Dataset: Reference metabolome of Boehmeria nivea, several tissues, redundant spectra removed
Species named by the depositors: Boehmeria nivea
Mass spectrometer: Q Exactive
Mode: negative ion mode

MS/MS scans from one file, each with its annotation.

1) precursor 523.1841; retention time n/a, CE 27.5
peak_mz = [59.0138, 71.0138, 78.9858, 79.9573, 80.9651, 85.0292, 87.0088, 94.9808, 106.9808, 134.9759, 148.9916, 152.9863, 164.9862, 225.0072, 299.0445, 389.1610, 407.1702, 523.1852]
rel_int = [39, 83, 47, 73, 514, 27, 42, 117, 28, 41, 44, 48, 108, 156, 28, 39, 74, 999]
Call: C22H35O12S-; most likely C22H36O12S as [M-H]-. No structure assigned. (p = 0.95).
Peak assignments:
  59.0138 = C2H3O2-
  71.0138 = C3H3O2-
  78.9858 = CH3O2S-
  80.9651 = HO3S-
  85.0292 = C4H5O2-
  87.0088 = C3H3O3-
  94.9808 = CH3O3S-
  106.9808 = C2H3O3S-
  134.9759 = C3H3O4S-
  148.9916 = C4H5O4S-
  152.9863 = C3H5O5S-
  164.9862 = C4H5O5S-
  225.0072 = C6H9O7S-
  299.0445 = C9H15O9S-
  389.1610 = C21H25O7- (loss of CH10O5S)
  523.1852 = C22H35O12S- (precursor)

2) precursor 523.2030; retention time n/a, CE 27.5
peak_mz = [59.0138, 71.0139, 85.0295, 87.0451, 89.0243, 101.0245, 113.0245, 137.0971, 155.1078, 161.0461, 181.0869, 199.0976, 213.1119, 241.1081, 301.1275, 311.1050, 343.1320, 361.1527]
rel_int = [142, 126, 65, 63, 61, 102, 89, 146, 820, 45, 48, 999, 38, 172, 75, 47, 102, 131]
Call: C22H35O14-; most likely C22H36O14 as [M-H]-. No structure assigned. Likely class: Saccharolipids. (p = 0.97).
Peak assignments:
  59.0138 = C2H3O2-
  71.0139 = C3H3O2-
  85.0295 = C4H5O2-
  87.0451 = C4H7O2-
  89.0243 = C3H5O3-
  101.0245 = C4H5O3-
  113.0245 = C5H5O3-
  137.0971 = C9H13O-
  155.1078 = C9H15O2-
  161.0461 = C6H9O5-
  181.0869 = C10H13O3-
  199.0976 = C10H15O4-
  241.1081 = C12H17O5-
  361.1527 = C16H25O9- (loss of C6H10O5)
Chance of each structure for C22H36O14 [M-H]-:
  CC(=CCCC(C)CC(=O)O)C(=O)OCC1OC(OC2OC(CO)C(O)C(O)C2O)C(O)C(O)C1O (in silico) (0.06)
  CC(CC=CCC(C)C(=O)OCC1OC(OC2(CO)OC(CO)C(O)C2O)C(O)C(O)C1O)C(=O)O (in silico) (0.04)
  other (0.90)

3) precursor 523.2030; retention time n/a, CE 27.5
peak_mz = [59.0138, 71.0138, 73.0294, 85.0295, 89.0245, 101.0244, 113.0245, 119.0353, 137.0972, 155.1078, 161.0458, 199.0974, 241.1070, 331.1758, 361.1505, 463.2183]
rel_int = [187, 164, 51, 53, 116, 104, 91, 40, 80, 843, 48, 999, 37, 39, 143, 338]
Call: C22H35O14-; most likely C22H36O14 as [M-H]-. No structure assigned. (p = 0.97).
Peak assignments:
  59.0138 = C2H3O2-
  71.0138 = C3H3O2-
  73.0294 = C3H5O2-
  85.0295 = C4H5O2-
  89.0245 = C3H5O3-
  101.0244 = C4H5O3-
  113.0245 = C5H5O3-
  119.0353 = C4H7O4-
  137.0972 = C9H13O-
  155.1078 = C9H15O2-
  161.0458 = C6H9O5-
  199.0974 = C10H15O4-
  361.1505 = C16H25O9- (loss of C6H10O5)
Chance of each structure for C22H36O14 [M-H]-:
  CC(=CCCC(C)CC(=O)O)C(=O)OCC1OC(OC2OC(CO)C(O)C(O)C2O)C(O)C(O)C1O (in silico) (0.06)
  CC(CC=CCC(C)C(=O)OCC1OC(OC2(CO)OC(CO)C(O)C2O)C(O)C(O)C1O)C(=O)O (in silico) (0.04)
  other (0.90)

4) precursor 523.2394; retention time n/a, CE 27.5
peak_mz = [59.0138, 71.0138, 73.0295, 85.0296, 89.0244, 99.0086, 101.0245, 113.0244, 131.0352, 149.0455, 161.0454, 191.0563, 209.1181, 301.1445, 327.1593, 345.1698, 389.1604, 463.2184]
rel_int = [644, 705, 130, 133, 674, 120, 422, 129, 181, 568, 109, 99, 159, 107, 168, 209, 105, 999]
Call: Composition C23H39O13-; not identified further. (p = 1.00).
Peak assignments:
  59.0138 = C2H3O2-
  71.0138 = C3H3O2-
  73.0295 = C3H5O2-
  85.0296 = C4H5O2-
  89.0244 = C3H5O3-
  99.0086 = C4H3O3-
  101.0245 = C4H5O3-
  113.0244 = C5H5O3-
  131.0352 = C5H7O4-
  149.0455 = C5H9O5-
  161.0454 = C6H9O5-
  191.0563 = C7H11O6-
  209.1181 = C12H17O3-
  463.2184 = C21H35O11- (loss of C2H4O2)

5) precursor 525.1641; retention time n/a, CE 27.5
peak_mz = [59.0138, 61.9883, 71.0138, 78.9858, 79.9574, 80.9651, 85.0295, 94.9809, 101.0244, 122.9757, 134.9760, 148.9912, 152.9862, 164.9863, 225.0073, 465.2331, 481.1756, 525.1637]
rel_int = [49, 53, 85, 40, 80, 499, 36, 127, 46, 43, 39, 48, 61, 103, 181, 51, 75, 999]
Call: Composition C21H33O13S-; not identified further. (p = 0.99).
Peak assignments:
  59.0138 = C2H3O2-
  71.0138 = C3H3O2-
  78.9858 = CH3O2S-
  80.9651 = HO3S-
  85.0295 = C4H5O2-
  94.9809 = CH3O3S-
  101.0244 = C4H5O3-
  122.9757 = C2H3O4S-
  134.9760 = C3H3O4S-
  148.9912 = C4H5O4S-
  152.9862 = C3H5O5S-
  164.9863 = C4H5O5S-
  225.0073 = C6H9O7S-
  481.1756 = C20H33O11S- (loss of CO2)
  525.1637 = C21H33O13S- (precursor)

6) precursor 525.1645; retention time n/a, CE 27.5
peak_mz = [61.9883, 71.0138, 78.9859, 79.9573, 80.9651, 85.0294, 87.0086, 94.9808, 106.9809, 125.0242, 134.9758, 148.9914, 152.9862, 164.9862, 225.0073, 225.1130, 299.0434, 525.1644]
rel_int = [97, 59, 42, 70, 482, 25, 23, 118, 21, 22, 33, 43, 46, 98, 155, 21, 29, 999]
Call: Composition C21H33O13S-; not identified further. (p = 0.99).
Peak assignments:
  71.0138 = C3H3O2-
  78.9859 = CH3O2S-
  80.9651 = HO3S-
  85.0294 = C4H5O2-
  87.0086 = C3H3O3-
  94.9808 = CH3O3S-
  106.9809 = C2H3O3S-
  125.0242 = C6H5O3-
  134.9758 = C3H3O4S-
  148.9914 = C4H5O4S-
  152.9862 = C3H5O5S-
  164.9862 = C4H5O5S-
  225.0073 = C6H9O7S-
  225.1130 = C12H17O4-
  525.1644 = C21H33O13S- (precursor)

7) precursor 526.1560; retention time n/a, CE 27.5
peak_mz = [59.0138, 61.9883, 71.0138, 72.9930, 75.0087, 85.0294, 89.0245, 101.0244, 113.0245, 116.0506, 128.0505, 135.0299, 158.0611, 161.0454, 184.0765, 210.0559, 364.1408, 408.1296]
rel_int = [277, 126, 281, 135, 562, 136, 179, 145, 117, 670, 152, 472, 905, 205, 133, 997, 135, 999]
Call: Composition C23H28NO13-; not identified further. (p = 0.93).
Peak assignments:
  59.0138 = C2H3O2-
  71.0138 = C3H3O2-
  72.9930 = C2HO3-
  75.0087 = C2H3O3-
  85.0294 = C4H5O2-
  89.0245 = C3H5O3-
  101.0244 = C4H5O3-
  113.0245 = C5H5O3-
  116.0506 = C8H6N-
  128.0505 = C9H6N-
  135.0299 = C4H7O5-
  158.0611 = C10H8NO-
  161.0454 = C6H9O5-
  184.0765 = C12H10NO-
  210.0559 = C13H8NO2-
  364.1408 = C18H22NO7- (loss of C5H6O6)
  408.1296 = C16H24O12-•

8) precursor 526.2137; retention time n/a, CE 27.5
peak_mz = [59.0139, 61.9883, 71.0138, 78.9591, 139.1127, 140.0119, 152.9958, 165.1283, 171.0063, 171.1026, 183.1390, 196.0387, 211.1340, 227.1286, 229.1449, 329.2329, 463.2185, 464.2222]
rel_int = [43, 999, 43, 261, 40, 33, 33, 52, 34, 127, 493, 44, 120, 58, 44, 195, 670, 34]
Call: Composition C21H36NO14-; not identified further. (p = 0.93).
Peak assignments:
  59.0139 = C2H3O2-
  71.0138 = C3H3O2-
  139.1127 = C9H15O-
  165.1283 = C11H17O-
  171.1026 = C9H15O3-
  183.1390 = C11H19O2-
  211.1340 = C12H19O3-
  227.1286 = C12H19O4-
  229.1449 = C12H21O4-

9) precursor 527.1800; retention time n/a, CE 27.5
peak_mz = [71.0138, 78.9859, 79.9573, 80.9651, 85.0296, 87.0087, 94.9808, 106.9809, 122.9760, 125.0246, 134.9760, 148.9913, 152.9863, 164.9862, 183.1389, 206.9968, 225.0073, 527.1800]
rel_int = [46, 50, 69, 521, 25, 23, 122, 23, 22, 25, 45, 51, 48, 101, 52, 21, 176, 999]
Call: C21H35O13S-; most likely C21H36O13S as [M-H]-. No structure assigned. (p = 0.98).
Peak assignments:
  71.0138 = C3H3O2-
  78.9859 = CH3O2S-
  80.9651 = HO3S-
  85.0296 = C4H5O2-
  87.0087 = C3H3O3-
  94.9808 = CH3O3S-
  106.9809 = C2H3O3S-
  122.9760 = C2H3O4S-
  125.0246 = C6H5O3-
  134.9760 = C3H3O4S-
  148.9913 = C4H5O4S-
  152.9863 = C3H5O5S-
  164.9862 = C4H5O5S-
  183.1389 = C11H19O2-
  206.9968 = C6H7O6S-
  225.0073 = C6H9O7S-
  527.1800 = C21H35O13S- (precursor)

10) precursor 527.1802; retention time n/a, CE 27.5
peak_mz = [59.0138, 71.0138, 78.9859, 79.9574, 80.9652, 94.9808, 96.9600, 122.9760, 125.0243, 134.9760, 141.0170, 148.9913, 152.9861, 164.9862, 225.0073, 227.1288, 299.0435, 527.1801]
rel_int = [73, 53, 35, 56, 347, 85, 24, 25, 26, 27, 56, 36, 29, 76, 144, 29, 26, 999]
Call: C21H35O13S-; most likely C21H36O13S as [M-H]-. No structure assigned. (p = 0.97).
Peak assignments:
  59.0138 = C2H3O2-
  71.0138 = C3H3O2-
  78.9859 = CH3O2S-
  80.9652 = HO3S-
  94.9808 = CH3O3S-
  96.9600 = HO4S-
  122.9760 = C2H3O4S-
  125.0243 = C6H5O3-
  134.9760 = C3H3O4S-
  148.9913 = C4H5O4S-
  152.9861 = C3H5O5S-
  164.9862 = C4H5O5S-
  225.0073 = C6H9O7S-
  227.1288 = C12H19O4-
  527.1801 = C21H35O13S- (precursor)

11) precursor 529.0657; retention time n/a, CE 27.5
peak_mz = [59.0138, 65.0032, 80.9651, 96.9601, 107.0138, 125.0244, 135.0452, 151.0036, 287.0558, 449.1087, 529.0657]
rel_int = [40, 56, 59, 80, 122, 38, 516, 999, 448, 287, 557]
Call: C21H21O14S-; most likely C21H22O14S as [M-H]-. No structure assigned. (p = 0.99).
Peak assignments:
  59.0138 = C2H3O2-
  65.0032 = C4HO-
  80.9651 = HO3S-
  96.9601 = HO4S-
  135.0452 = C8H7O2-
  529.0657 = C21H21O14S- (precursor)

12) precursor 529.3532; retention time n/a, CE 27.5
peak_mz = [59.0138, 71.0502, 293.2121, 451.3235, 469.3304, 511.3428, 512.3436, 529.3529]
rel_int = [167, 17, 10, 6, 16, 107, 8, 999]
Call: C32H49O6-; most likely C32H50O6 as [M-H]-. No structure assigned. Likely class: Prenol lipids. (p = 0.97).
Peak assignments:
  59.0138 = C2H3O2-
  71.0502 = C4H7O-
  511.3428 = C32H47O5- (loss of H2O)
  529.3529 = C32H49O6- (precursor)

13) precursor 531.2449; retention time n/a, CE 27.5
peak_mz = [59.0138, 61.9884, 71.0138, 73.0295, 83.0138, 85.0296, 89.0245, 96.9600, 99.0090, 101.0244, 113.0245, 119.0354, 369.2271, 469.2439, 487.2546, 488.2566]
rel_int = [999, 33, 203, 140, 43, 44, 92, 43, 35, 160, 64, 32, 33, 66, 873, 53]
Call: C25H39O12-; most likely C25H40O12 as [M-H]-. No structure assigned. (p = 0.96).
Peak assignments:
  59.0138 = C2H3O2-
  71.0138 = C3H3O2-
  73.0295 = C3H5O2-
  83.0138 = C4H3O2-
  85.0296 = C4H5O2-
  89.0245 = C3H5O3-
  101.0244 = C4H5O3-
  113.0245 = C5H5O3-

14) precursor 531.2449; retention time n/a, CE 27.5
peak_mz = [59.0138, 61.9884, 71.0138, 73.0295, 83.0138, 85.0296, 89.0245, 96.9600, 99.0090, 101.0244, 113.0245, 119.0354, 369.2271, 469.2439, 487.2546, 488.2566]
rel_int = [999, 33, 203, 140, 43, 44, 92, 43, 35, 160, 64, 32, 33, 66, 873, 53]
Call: C25H39O12-; most likely C25H40O12 as [M-H]-. No structure assigned. (p = 0.96).
Peak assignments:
  59.0138 = C2H3O2-
  71.0138 = C3H3O2-
  73.0295 = C3H5O2-
  83.0138 = C4H3O2-
  85.0296 = C4H5O2-
  89.0245 = C3H5O3-
  101.0244 = C4H5O3-
  113.0245 = C5H5O3-

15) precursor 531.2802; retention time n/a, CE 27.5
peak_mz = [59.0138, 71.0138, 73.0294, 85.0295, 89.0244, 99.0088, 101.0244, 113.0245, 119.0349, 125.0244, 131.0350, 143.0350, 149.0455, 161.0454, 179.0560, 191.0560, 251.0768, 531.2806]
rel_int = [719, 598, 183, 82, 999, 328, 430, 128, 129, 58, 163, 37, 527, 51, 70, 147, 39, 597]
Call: C26H43O11-; most likely C26H44O11 as [M-H]-. No structure assigned. Likely class: Prenol lipids. (p = 0.98).
Peak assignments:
  59.0138 = C2H3O2-
  71.0138 = C3H3O2-
  73.0294 = C3H5O2-
  85.0295 = C4H5O2-
  89.0244 = C3H5O3-
  99.0088 = C4H3O3-
  101.0244 = C4H5O3-
  113.0245 = C5H5O3-
  119.0349 = C4H7O4-
  125.0244 = C6H5O3-
  131.0350 = C5H7O4-
  149.0455 = C5H9O5-
  161.0454 = C6H9O5-
  179.0560 = C6H11O6-
  191.0560 = C7H11O6-
  531.2806 = C26H43O11- (precursor)

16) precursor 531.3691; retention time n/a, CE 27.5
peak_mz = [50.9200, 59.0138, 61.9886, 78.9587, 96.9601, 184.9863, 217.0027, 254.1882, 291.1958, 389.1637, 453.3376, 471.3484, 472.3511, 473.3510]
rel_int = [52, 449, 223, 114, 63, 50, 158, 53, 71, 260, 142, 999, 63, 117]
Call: Composition C32H51O6-; not identified further. (p = 0.99).
Peak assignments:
  59.0138 = C2H3O2-
  453.3376 = C30H45O3- (loss of C2H6O3)
  471.3484 = C30H47O4- (loss of C2H4O2)

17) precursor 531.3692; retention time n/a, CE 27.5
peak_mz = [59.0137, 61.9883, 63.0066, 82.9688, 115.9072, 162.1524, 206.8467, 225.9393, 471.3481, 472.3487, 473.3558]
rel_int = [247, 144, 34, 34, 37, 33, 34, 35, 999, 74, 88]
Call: Composition C32H51O6-; not identified further. (p = 0.99).
Peak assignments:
  59.0137 = C2H3O2-
  471.3481 = C30H47O4- (loss of C2H4O2)

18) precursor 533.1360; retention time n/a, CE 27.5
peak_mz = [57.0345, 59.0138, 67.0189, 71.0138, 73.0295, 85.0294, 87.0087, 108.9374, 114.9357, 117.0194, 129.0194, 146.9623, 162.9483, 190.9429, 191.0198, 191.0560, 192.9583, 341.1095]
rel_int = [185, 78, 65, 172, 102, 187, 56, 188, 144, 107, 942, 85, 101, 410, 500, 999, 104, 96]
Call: Composition C18H29O18-; not identified further. (p = 0.92).
Peak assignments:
  57.0345 = C3H5O-
  59.0138 = C2H3O2-
  67.0189 = C4H3O-
  71.0138 = C3H3O2-
  73.0295 = C3H5O2-
  85.0294 = C4H5O2-
  87.0087 = C3H3O3-
  117.0194 = C4H5O4-
  129.0194 = C5H5O4-
  191.0198 = C6H7O7-
  191.0560 = C7H11O6-
  341.1095 = C12H21O11- (loss of C6H8O7)
Chance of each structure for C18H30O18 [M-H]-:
  O=C(O)C(O)C(O)C(O)C(O)C(=O)OC1C(O)OC(CO)C(OC2OC(CO)C(O)C(O)C2O)C1O (0.19)
  O=C(O)C1OC(OC2C(O)C(OC(CO)C(O)C(O)C(O)CO)OC(C(=O)O)C2O)C(O)C(O)C1O (0.04)
  other (0.77)

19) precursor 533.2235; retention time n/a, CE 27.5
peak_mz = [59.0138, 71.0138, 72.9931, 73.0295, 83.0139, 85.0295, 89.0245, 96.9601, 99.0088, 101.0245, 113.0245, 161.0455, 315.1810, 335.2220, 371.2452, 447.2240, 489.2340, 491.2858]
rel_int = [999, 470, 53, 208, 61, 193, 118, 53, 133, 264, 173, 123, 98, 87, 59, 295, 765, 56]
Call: Composition C24H37O13-; not identified further. (p = 1.00).
Peak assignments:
  59.0138 = C2H3O2-
  71.0138 = C3H3O2-
  72.9931 = C2HO3-
  73.0295 = C3H5O2-
  83.0139 = C4H3O2-
  85.0295 = C4H5O2-
  89.0245 = C3H5O3-
  99.0088 = C4H3O3-
  101.0245 = C4H5O3-
  113.0245 = C5H5O3-
  161.0455 = C6H9O5-
  371.2452 = C20H35O6- (loss of C4H2O7)
  447.2240 = C21H35O10- (loss of C3H2O3)
  489.2340 = C23H37O11- (loss of CO2)

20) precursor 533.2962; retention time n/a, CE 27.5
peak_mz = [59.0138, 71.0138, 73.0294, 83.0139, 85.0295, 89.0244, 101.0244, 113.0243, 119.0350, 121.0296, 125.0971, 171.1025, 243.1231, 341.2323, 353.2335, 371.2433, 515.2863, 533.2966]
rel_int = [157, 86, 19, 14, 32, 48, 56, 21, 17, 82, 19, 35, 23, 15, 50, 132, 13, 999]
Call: C26H45O11-; most likely C26H46O11 as [M-H]-. No structure assigned. (p = 0.97).
Peak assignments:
  59.0138 = C2H3O2-
  71.0138 = C3H3O2-
  73.0294 = C3H5O2-
  83.0139 = C4H3O2-
  85.0295 = C4H5O2-
  89.0244 = C3H5O3-
  101.0244 = C4H5O3-
  113.0243 = C5H5O3-
  119.0350 = C4H7O4-
  121.0296 = C7H5O2-
  125.0971 = C8H13O-
  171.1025 = C9H15O3-
  353.2335 = C20H33O5- (loss of C6H12O6)
  515.2863 = C26H43O10- (loss of H2O)
  533.2966 = C26H45O11- (precursor)

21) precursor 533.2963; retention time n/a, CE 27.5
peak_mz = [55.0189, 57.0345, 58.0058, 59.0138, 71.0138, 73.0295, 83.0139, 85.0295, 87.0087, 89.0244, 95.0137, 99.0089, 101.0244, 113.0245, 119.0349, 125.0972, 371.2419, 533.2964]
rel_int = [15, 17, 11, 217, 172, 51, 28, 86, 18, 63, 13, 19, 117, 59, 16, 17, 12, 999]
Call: Composition C26H45O11-; not identified further. (p = 0.93).
Peak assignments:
  55.0189 = C3H3O-
  57.0345 = C3H5O-
  59.0138 = C2H3O2-
  71.0138 = C3H3O2-
  73.0295 = C3H5O2-
  83.0139 = C4H3O2-
  85.0295 = C4H5O2-
  87.0087 = C3H3O3-
  89.0244 = C3H5O3-
  95.0137 = C5H3O2-
  99.0089 = C4H3O3-
  101.0244 = C4H5O3-
  113.0245 = C5H5O3-
  119.0349 = C4H7O4-
  125.0972 = C8H13O-
  533.2964 = C26H45O11- (precursor)

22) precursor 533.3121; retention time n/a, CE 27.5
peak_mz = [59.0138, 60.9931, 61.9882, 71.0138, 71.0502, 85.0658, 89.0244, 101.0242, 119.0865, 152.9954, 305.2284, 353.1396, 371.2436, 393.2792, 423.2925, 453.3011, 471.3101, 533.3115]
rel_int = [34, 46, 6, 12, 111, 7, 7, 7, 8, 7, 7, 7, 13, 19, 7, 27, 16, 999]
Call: C30H45O8-; most likely C30H46O8 as [M-H]-. No structure assigned. (p = 0.96).
Peak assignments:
  59.0138 = C2H3O2-
  60.9931 = CHO3-
  71.0138 = C3H3O2-
  71.0502 = C4H7O-
  85.0658 = C5H9O-
  89.0244 = C3H5O3-
  101.0242 = C4H5O3-
  119.0865 = C9H11-
  305.2284 = C23H29-
  423.2925 = C28H39O3- (loss of C2H6O5)
  453.3011 = C29H41O4- (loss of CH4O4)
  533.3115 = C30H45O8- (precursor)

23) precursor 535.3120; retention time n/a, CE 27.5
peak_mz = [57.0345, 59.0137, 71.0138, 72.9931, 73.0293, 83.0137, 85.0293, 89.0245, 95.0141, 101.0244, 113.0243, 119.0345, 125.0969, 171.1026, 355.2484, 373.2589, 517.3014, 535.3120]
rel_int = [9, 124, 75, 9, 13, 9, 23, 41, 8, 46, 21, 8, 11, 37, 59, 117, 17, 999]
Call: C26H47O11-; most likely C26H48O11 as [M-H]-. No structure assigned. (p = 0.96).
Peak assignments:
  57.0345 = C3H5O-
  59.0137 = C2H3O2-
  71.0138 = C3H3O2-
  72.9931 = C2HO3-
  73.0293 = C3H5O2-
  83.0137 = C4H3O2-
  85.0293 = C4H5O2-
  89.0245 = C3H5O3-
  95.0141 = C5H3O2-
  101.0244 = C4H5O3-
  113.0243 = C5H5O3-
  119.0345 = C4H7O4-
  125.0969 = C8H13O-
  171.1026 = C9H15O3-
  535.3120 = C26H47O11- (precursor)

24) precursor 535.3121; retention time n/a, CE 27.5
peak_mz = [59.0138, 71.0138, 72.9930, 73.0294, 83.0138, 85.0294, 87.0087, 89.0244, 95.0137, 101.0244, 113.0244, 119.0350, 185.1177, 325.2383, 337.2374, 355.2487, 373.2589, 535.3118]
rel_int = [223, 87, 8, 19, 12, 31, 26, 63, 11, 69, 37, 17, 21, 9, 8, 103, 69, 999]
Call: C26H47O11-; most likely C26H48O11 as [M-H]-. No structure assigned. (p = 0.97).
Peak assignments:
  59.0138 = C2H3O2-
  71.0138 = C3H3O2-
  73.0294 = C3H5O2-
  83.0138 = C4H3O2-
  85.0294 = C4H5O2-
  87.0087 = C3H3O3-
  89.0244 = C3H5O3-
  95.0137 = C5H3O2-
  101.0244 = C4H5O3-
  113.0244 = C5H5O3-
  119.0350 = C4H7O4-
  325.2383 = C19H33O4-
  535.3118 = C26H47O11- (precursor)

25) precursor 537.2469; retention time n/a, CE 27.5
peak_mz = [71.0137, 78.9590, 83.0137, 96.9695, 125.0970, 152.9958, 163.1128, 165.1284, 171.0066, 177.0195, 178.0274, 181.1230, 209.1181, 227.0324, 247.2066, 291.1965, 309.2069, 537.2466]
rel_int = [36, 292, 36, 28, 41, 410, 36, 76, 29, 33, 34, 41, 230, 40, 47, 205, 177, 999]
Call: C24H42O11P-; most likely C24H43O11P as [M-H]-. No structure assigned. (p = 0.92).
Peak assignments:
  71.0137 = C3H3O2-
  78.9590 = O3P-
  83.0137 = C4H3O2-
  96.9695 = H2O4P-
  125.0970 = C8H13O-
  152.9958 = C3H6O5P-
  163.1128 = C11H15O-
  165.1284 = C11H17O-
  171.0066 = C3H8O6P-
  177.0195 = C9H5O4-
  181.1230 = C11H17O2-
  209.1181 = C12H17O3-
  227.0324 = C6H12O7P-
  247.2066 = C17H27O-
  291.1965 = C18H27O3-
  537.2466 = C24H42O11P- (precursor)

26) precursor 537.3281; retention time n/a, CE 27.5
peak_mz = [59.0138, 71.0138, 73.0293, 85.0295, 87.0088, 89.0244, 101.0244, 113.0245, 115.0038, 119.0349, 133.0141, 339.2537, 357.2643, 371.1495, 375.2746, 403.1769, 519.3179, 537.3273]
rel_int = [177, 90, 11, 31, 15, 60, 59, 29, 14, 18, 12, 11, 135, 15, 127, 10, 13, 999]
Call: C26H49O11-; most likely C26H50O11 as [M-H]-. No structure assigned. (p = 0.98).
Peak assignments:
  59.0138 = C2H3O2-
  71.0138 = C3H3O2-
  73.0293 = C3H5O2-
  85.0295 = C4H5O2-
  87.0088 = C3H3O3-
  89.0244 = C3H5O3-
  101.0244 = C4H5O3-
  113.0245 = C5H5O3-
  115.0038 = C4H3O4-
  119.0349 = C4H7O4-
  133.0141 = C4H5O5-
  519.3179 = C26H47O10- (loss of H2O)
  537.3273 = C26H49O11- (precursor)

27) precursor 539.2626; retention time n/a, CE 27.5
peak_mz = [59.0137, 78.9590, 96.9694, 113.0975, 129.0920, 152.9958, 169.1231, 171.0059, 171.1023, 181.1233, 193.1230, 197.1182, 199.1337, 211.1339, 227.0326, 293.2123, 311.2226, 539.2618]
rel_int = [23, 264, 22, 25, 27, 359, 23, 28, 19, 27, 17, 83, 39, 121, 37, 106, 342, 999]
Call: C24H44O11P-; most likely C24H45O11P as [M-H]-. No structure assigned. Likely class: Glycerophospholipids. (p = 0.99).
Peak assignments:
  59.0137 = C2H3O2-
  78.9590 = O3P-
  96.9694 = H2O4P-
  113.0975 = C7H13O-
  129.0920 = C7H13O2-
  152.9958 = C3H6O5P-
  169.1231 = C10H17O2-
  171.1023 = C9H15O3-
  181.1233 = C11H17O2-
  193.1230 = C12H17O2-
  197.1182 = C11H17O3-
  199.1337 = C11H19O3-
  211.1339 = C12H19O3-
  227.0326 = C6H12O7P-
  293.2123 = C18H29O3-
  539.2618 = C24H44O11P- (precursor)

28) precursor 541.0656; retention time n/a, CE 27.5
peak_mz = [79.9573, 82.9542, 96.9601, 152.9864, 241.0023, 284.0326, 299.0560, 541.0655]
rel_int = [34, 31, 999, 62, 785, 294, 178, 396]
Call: C22H21O14S-; most likely C22H22O14S as [M-H]-. No structure assigned. (p = 0.99).
Peak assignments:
  96.9601 = HO4S-
  152.9864 = C3H5O5S-
  241.0023 = C6H9O8S-
  284.0326 = C15H8O6-•
  299.0560 = C16H11O6-
  541.0655 = C22H21O14S- (precursor)

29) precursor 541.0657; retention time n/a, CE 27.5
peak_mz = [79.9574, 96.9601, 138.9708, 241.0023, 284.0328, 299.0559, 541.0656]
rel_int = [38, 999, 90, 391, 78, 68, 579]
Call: C22H21O14S-; most likely C22H22O14S as [M-H]-. No structure assigned. (p = 0.99).
Peak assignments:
  96.9601 = HO4S-
  138.9708 = C2H3O5S-
  241.0023 = C6H9O8S-
  541.0656 = C22H21O14S- (precursor)
